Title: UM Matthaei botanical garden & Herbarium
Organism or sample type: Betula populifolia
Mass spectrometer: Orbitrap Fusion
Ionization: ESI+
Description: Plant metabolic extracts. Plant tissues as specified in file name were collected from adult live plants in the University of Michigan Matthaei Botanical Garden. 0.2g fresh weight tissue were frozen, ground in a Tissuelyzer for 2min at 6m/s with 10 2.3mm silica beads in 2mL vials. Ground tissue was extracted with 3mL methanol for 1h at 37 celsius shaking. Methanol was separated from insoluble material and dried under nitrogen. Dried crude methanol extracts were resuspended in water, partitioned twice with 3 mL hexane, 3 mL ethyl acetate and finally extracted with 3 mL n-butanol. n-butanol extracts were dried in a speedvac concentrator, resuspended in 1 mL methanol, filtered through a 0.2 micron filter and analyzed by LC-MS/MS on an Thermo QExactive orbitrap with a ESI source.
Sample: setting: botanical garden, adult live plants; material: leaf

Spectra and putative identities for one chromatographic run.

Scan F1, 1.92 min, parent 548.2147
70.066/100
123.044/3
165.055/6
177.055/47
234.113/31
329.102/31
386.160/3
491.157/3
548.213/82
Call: Ion C27H34NO11+, likely [M+H]+ of C27H33NO11; structure open. Likely class: Flavonoids. (p = 0.97).
Peak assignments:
70.066: C4H8N+
165.055: C9H9O3+
177.055: C10H9O3+
234.113: C13H16NO3+
329.102: C18H17O6+
548.213: C27H34NO11+ (precursor)

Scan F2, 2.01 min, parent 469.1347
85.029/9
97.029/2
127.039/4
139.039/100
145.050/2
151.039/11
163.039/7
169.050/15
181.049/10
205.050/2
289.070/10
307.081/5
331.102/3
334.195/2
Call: Ion C21H25O12+, likely [M+H]+ of C21H24O12; structure open. Likely class: Flavonoids. (p = 0.99).
Peak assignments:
85.029: C4H5O2+
139.039: C7H7O3+
151.039: C8H7O3+
163.039: C9H7O3+
169.050: C8H9O4+
181.049: C9H9O4+
289.070: C15H13O6+
307.081: C15H15O7+

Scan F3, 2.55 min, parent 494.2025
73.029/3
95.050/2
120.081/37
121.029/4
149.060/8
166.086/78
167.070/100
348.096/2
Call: The ion is C24H32NO10+. (p = 0.96).
Peak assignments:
120.081: C8H10N+
149.060: C9H9O2+
166.086: C9H12NO2+
167.070: C9H11O3+

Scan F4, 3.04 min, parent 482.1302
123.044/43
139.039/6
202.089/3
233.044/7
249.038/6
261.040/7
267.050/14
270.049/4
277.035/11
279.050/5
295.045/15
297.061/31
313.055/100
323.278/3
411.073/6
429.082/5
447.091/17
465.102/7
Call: Ion C21H24NO12+, likely [M+NH4]+ of C21H20O12; structure open. Likely class: Flavonoids. (p = 0.99).
Peak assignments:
123.044: C7H7O2+
139.039: C7H7O3+
261.040: C13H9O6+
267.050: C12H11O7+
277.035: C13H9O7+
279.050: C13H11O7+
295.045: C13H11O8+
297.061: C13H13O8+
313.055: C13H13O9+
411.073: C21H15O9+ (loss of H9NO3)
429.082: C21H17O10+ (loss of 2 H2O + NH3)
447.091: C21H19O11+ (loss of H2O + NH3)
465.102: C21H21O12+ (loss of NH3)

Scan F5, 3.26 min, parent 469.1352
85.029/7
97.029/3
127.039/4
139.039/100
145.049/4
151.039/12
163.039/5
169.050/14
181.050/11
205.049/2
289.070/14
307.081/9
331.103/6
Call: Ion C21H25O12+, likely [M+H]+ of C21H24O12; structure open. (p = 0.99).
Peak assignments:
85.029: C4H5O2+
127.039: C6H7O3+
139.039: C7H7O3+
151.039: C8H7O3+
163.039: C9H7O3+
169.050: C8H9O4+
181.050: C9H9O4+
289.070: C15H13O6+
307.081: C15H15O7+
331.103: C14H19O9+

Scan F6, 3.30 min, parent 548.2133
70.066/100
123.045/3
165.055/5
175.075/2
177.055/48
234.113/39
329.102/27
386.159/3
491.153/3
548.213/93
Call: Ion C27H34NO11+, likely [M+H]+ of C27H33NO11; structure open. Likely class: Flavonoids. (p = 0.97).
Peak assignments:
70.066: C4H8N+
165.055: C9H9O3+
177.055: C10H9O3+
234.113: C13H16NO3+
329.102: C18H17O6+
548.213: C27H34NO11+ (precursor)

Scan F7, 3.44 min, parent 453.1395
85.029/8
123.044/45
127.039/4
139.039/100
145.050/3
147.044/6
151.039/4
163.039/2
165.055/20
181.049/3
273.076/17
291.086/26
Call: Ion C21H25O11+, likely [M+H]+ of C21H24O11; structure open. Likely class: Flavonoids. (p = 0.98).
Peak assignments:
85.029: C4H5O2+
123.044: C7H7O2+
139.039: C7H7O3+
147.044: C9H7O2+
151.039: C8H7O3+
165.055: C9H9O3+
273.076: C15H13O5+
291.086: C15H15O6+
Chance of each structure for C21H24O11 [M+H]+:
Catechin 7-O-glucopyranoside, OCC1OC(Oc2cc(O)c3c(c2)OC(c2ccc(O)c(O)c2)C(O)C3)C(O)C(O)C1O (0.50)
Catechin-5-O-glucoside, OCC1OC(Oc2cc(O)cc3c2CC(O)C(c2ccc(O)c(O)c2)O3)C(O)C(O)C1O (0.17)
Catechin 4'-O-glucopyranoside, OCC1OC(Oc2ccc(C3Oc4cc(O)cc(O)c4CC3O)cc2O)C(O)C(O)C1O (0.07)
Catechin 3'-glucoside, OCC1OC(Oc2cc(C3Oc4cc(O)cc(O)c4CC3O)ccc2O)C(O)C(O)C1O (0.05)
other (0.21)

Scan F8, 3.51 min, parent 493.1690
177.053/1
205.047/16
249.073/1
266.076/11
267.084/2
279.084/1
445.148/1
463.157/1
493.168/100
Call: Ion C22H30NaO11+, likely [M+Na]+ of C22H30O11; structure open. (p = 0.98).
Peak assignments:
205.047: C9H10NaO4+
249.073: C11H14NaO5+
266.076: C11H15NaO6+•
267.084: C11H16NaO6+
279.084: C12H16NaO6+
445.148: C21H26NaO9+ (loss of CH4O2)
463.157: C21H28NaO10+ (loss of CH2O)
493.168: C22H30NaO11+ (precursor)
Chance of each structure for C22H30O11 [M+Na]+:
COc1cc(C(O)C(CO)Oc2c(OC)cc(C(O)C(O)CO)cc2OC)cc(OC)c1O (in silico) (0.18)
other (0.82)

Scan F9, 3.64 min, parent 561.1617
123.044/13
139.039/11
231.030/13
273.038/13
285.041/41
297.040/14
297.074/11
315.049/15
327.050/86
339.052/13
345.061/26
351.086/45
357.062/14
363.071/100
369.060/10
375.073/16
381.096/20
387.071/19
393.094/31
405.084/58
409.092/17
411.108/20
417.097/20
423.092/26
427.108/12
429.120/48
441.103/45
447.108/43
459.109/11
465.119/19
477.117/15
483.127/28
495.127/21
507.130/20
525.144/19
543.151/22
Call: Ion C27H29O13+, likely [M+H]+ of C27H28O13; structure open. (p = 0.77).
Peak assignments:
123.044: C7H7O2+
139.039: C7H7O3+
231.030: C12H7O5+
285.041: C15H9O6+
297.040: C16H9O6+
327.050: C17H11O7+
339.052: C18H11O7+
345.061: C17H13O8+
351.086: C20H15O6+
357.062: C18H13O8+
363.071: C17H15O9+
369.060: C19H13O8+
375.073: C18H15O9+
381.096: C21H17O7+
387.071: C19H15O9+
405.084: C19H17O10+
409.092: C22H17O8+
411.108: C22H19O8+
417.097: C24H17O7+
423.092: C19H19O11+
429.120: C22H21O9+
441.103: C19H21O12+
447.108: C25H19O8+
459.109: C26H19O8+
465.119: C25H21O9+ (loss of C2H8O4)
477.117: C26H21O9+ (loss of CH8O4)
483.127: C25H23O10+ (loss of C2H6O3)
507.130: C27H23O10+ (loss of 3 H2O)
543.151: C27H27O12+ (loss of H2O)

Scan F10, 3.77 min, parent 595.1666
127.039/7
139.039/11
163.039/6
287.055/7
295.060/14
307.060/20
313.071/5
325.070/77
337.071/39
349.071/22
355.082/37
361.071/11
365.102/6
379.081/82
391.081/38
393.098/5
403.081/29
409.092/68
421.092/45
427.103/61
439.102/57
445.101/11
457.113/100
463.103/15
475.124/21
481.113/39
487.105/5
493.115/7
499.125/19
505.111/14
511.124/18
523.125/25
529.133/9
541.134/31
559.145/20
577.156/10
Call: [M+H]+, C27H30O15, O=c1cc(-c2ccc(O)cc2)oc2c(C3OC(CO)C(O)C(O)C3O)c(O)c(C3OC(CO)C(O)C(O)C3O)c(O)c12, Vicenin 2 [level 2] Stereochemistry is not determined. Class: Phenylpropanoids and polyketides > Flavonoids.
Peak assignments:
287.055: C15H11O6+
295.060: C17H11O5+
307.060: C18H11O5+
313.071: C17H13O6+
325.070: C18H13O6+
337.071: C19H13O6+
355.082: C19H15O7+
365.102: C21H17O6+
427.103: C22H19O9+
457.113: C23H21O10+
463.103: C25H19O9+
481.113: C25H21O10+
493.115: C26H21O10+
499.125: C25H23O11+ (loss of C2H8O4)
511.124: C26H23O11+ (loss of CH8O4)
523.125: C27H23O11+ (loss of H8O4)
541.134: C27H25O12+ (loss of 3 H2O)
559.145: C27H27O13+ (loss of 2 H2O)

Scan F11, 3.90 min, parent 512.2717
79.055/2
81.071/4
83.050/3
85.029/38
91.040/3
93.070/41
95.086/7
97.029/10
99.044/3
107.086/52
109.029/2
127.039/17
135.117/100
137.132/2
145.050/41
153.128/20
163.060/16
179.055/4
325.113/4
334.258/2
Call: Ion C22H42NO12+, likely [M+NH4]+ of C22H38O12; structure open. Likely class: Prenol lipids. (p = 0.99).
Peak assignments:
81.071: C6H9+
85.029: C4H5O2+
93.070: C7H9+
95.086: C7H11+
97.029: C5H5O2+
107.086: C8H11+
127.039: C6H7O3+
135.117: C10H15+
145.050: C6H9O4+
153.128: C10H17O+
163.060: C6H11O5+

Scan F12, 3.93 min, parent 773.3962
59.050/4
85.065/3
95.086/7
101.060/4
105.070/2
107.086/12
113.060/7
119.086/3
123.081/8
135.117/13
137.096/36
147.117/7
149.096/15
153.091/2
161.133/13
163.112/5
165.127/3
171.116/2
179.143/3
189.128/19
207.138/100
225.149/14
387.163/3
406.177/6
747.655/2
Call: The ion is C38H61O16+. (p = 0.99).
Peak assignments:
95.086: C7H11+
107.086: C8H11+
113.060: C6H9O2+
123.081: C8H11O+
135.117: C10H15+
137.096: C9H13O+
147.117: C11H15+
149.096: C10H13O+
161.133: C12H17+
163.112: C11H15O+
189.128: C13H17O+
207.138: C13H19O2+
225.149: C13H21O3+

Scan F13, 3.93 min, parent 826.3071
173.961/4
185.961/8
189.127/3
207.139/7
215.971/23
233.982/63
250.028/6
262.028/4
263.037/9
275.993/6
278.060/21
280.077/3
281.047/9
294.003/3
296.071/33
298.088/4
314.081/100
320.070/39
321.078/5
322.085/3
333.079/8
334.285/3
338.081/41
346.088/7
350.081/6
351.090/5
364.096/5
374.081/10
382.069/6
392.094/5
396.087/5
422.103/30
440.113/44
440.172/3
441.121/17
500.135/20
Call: Unassigned.

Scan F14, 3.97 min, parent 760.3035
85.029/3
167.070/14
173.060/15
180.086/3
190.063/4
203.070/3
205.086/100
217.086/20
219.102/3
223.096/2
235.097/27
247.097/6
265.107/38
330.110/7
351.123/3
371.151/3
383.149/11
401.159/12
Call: C34H46O18, seen as [M+NH4]+. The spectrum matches Eleutheroside E, COc1cc(C2OCC3C(c4cc(OC)c(OC5OC(CO)C(O)C(O)C5O)c(OC)c4)OCC23)cc(OC)c1OC1OC(CO)C(O)C(O)C1O (MSI level 2). Isomers are not excluded. Belongs to Lignan glycosides.
Peak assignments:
167.070: C9H11O3+
173.060: C11H9O2+
203.070: C12H11O3+
205.086: C12H13O3+
217.086: C13H13O3+
219.102: C13H15O3+
235.097: C13H15O4+
247.097: C14H15O4+
265.107: C14H17O5+
351.123: C21H19O5+
371.151: C21H23O6+
383.149: C22H23O6+
401.159: C22H25O7+

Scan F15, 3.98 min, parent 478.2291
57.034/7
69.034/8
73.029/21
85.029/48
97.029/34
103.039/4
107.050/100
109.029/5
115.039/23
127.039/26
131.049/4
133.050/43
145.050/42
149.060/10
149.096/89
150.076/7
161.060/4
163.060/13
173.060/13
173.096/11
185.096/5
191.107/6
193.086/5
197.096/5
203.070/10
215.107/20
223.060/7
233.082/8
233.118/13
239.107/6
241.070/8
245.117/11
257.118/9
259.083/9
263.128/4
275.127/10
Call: CC(CCc1ccc(O)cc1)OC1OC(COC2OCC(O)(CO)C2O)C(O)C(O)C1O or a close isomer (C21H32O11, [M+NH4]+). Likely class: Fatty Acyls. (p = 0.94).
Peak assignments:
57.034: C3H5O+
69.034: C4H5O+
73.029: C3H5O2+
85.029: C4H5O2+
97.029: C5H5O2+
107.050: C7H7O+
109.029: C6H5O2+
115.039: C5H7O3+
127.039: C6H7O3+
133.050: C5H9O4+
145.050: C6H9O4+
149.060: C9H9O2+
149.096: C10H13O+
150.076: C5H12NO4+
163.060: C6H11O5+
173.060: C11H9O2+
173.096: C12H13O+
185.096: C13H13O+
191.107: C12H15O2+
193.086: C11H13O3+
197.096: C14H13O+
203.070: C12H11O3+
215.107: C14H15O2+
223.060: C11H11O5+
233.082: C13H13O4+
233.118: C14H17O3+
239.107: C16H15O2+
241.070: C11H13O6+
245.117: C15H17O3+
257.118: C16H17O3+
259.083: C11H15O7+
Chance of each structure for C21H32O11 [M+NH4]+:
CC(CCc1ccc(O)cc1)OC1OC(COC2OC(CO)C(O)C2O)C(O)C(O)C1O (0.20)
CC(CCc1ccc(O)cc1)OC1OC(COC2OCC(O)(CO)C2O)C(O)C(O)C1O (0.08)
CC(CCc1ccc(O)cc1)OC1OC(COC2OCC(O)C(O)C2O)C(O)C(O)C1O (0.07)
other (0.65)

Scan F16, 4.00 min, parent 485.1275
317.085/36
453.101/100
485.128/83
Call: Ion C19H26NaO13+, likely [M+Na]+ of C19H26O13; structure open. (p = 0.96).
Peak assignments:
317.085: C11H18NaO9+
453.101: C18H22NaO12+ (loss of CH4O)
485.128: C19H26NaO13+ (precursor)

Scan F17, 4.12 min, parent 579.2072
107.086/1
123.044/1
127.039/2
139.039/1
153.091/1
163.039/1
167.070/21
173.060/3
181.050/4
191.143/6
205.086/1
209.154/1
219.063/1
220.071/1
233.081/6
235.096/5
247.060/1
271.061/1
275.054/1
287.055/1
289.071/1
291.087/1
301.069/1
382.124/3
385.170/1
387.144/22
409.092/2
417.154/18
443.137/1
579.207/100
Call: The ion is C28H35O13+. (p = 1.00).
Peak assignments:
123.044: C7H7O2+
127.039: C6H7O3+
167.070: C9H11O3+
173.060: C11H9O2+
181.050: C9H9O4+
191.143: C13H19O+
205.086: C12H13O3+
209.154: C13H21O2+
233.081: C13H13O4+
235.096: C13H15O4+
287.055: C15H11O6+
387.144: C21H23O7+
417.154: C22H25O8+
579.207: C28H35O13+ (precursor)
Chance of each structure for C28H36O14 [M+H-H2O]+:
COc1cc(C2OCC3(OC4OC(CO)C(O)C(O)C4O)C(c4cc(OC)c(O)c(OC)c4)OCC23)cc(OC)c1O (0.15)
other (0.85)

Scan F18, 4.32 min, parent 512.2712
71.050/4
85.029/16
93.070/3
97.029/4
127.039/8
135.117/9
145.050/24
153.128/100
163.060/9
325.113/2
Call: Ion C22H42NO12+, likely [M+NH4]+ of C22H38O12; structure open. (p = 0.99).
Peak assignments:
85.029: C4H5O2+
127.039: C6H7O3+
135.117: C10H15+
145.050: C6H9O4+
153.128: C10H17O+
163.060: C6H11O5+
